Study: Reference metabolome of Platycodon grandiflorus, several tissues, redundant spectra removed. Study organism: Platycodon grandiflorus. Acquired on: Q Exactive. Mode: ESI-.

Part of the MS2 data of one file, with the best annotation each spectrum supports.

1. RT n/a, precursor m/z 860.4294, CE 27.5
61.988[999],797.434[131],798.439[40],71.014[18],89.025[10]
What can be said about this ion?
No confident match or formula.

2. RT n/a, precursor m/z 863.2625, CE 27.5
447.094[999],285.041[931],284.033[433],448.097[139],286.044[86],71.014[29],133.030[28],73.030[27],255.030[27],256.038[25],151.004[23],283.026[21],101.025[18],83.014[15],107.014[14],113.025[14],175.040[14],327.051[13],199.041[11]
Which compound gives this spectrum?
Unknown.

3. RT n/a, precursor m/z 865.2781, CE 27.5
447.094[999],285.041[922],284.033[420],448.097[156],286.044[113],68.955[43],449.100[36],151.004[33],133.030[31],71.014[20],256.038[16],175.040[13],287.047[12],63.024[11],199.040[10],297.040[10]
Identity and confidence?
Unassigned.

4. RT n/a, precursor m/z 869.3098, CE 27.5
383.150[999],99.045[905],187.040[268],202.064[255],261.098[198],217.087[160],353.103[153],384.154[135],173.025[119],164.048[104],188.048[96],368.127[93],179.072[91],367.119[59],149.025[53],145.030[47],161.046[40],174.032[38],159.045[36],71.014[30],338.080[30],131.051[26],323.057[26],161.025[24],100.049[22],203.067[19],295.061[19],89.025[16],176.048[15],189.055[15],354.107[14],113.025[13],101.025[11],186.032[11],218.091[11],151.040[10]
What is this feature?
Not annotated.

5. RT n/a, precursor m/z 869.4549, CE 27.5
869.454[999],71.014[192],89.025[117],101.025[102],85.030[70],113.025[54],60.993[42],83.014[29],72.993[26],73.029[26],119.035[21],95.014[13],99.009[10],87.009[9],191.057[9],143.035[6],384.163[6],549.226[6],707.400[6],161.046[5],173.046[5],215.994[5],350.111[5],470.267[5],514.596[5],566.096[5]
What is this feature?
Fragment formulas: 101.025 C4H5O3-, 89.025 C3H5O3-, 71.014 C3H3O2-. Likely formula C44H70O17 ([M-H]-, ion C44H69O17-).

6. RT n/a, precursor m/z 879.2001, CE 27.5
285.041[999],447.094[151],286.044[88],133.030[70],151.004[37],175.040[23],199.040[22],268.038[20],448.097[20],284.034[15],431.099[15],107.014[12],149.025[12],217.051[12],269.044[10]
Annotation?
No annotation.

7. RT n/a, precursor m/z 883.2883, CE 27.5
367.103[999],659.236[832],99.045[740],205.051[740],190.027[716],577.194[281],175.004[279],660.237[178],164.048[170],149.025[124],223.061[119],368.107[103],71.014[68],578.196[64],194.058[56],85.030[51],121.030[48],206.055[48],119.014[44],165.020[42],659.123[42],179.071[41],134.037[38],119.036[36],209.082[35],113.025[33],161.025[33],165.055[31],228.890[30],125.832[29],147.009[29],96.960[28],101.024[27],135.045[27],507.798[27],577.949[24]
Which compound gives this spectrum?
Fragment formulas: 659.236 C33H39O14-, 577.194 C28H33O13-, 367.103 C17H19O9-, 205.051 C11H9O4-, 149.025 C8H5O3-, 99.045 C5H7O2-. Likely formula C40H52O22 ([M-H]-, ion C40H51O22-).

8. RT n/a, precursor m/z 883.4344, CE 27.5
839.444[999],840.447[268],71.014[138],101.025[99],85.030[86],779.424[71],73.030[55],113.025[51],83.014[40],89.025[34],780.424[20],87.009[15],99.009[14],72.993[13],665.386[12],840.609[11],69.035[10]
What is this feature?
Fragments: 839.444 C43H67O16-, 101.025 C4H5O3-, 85.030 C4H5O2-, 71.014 C3H3O2-. Likely formula C44H68O18 ([M-H]-, ion C44H67O18-).
